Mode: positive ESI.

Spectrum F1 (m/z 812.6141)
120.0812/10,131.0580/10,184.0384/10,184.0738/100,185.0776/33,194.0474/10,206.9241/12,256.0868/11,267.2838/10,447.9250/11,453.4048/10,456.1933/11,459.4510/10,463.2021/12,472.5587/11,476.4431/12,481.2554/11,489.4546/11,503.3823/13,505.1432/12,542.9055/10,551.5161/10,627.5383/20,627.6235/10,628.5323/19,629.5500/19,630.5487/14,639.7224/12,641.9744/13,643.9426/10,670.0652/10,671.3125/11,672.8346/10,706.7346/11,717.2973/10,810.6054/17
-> Main product ions: 629.5500 C41H73O4+, 503.3823 C28H56O5P+, 476.4431 C31H58NO2+. phosphatidylcholine; PC 38:3; C46H86NO8P; [M+H]+. Retention time: 570 s.

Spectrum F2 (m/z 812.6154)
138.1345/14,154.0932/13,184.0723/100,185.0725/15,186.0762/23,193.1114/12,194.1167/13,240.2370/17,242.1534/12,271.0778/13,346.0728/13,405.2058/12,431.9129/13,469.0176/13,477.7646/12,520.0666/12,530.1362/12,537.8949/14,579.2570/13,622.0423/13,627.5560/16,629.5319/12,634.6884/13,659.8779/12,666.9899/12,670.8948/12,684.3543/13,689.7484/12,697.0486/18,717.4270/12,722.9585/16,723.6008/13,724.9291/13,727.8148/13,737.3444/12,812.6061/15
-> [M+H]+ of PC 38:3, C46H86NO8P (rule-based lipid annotation). Retention time: 536 s.

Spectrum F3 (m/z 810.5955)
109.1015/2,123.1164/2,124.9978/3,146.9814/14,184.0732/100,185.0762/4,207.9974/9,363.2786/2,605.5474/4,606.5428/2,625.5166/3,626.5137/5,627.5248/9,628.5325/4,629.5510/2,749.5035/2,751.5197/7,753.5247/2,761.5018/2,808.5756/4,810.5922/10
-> Composition C44H86NNaO8P+; not identified further. Likely class: Glycerophospholipids. Retention time: 809 s.

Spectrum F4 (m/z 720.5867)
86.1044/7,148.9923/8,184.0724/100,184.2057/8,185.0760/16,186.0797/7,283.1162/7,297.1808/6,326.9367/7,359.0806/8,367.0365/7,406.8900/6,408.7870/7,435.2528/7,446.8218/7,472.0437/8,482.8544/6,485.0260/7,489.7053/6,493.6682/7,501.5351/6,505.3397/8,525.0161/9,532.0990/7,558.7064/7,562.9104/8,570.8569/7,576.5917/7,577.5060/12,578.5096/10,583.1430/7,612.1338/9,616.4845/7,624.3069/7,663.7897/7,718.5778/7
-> ether phosphatidylcholine; PC O-32:0; C40H82NO7P; [M+H]+. Retention time: 635 s.

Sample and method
Organism listed for the study: Mus musculus
Mass spectrometer: maXis
Preparation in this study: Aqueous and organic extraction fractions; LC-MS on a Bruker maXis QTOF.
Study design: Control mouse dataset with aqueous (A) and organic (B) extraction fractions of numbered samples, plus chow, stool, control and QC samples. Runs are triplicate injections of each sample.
Study: Mouse dataset
Keywords: Mouse
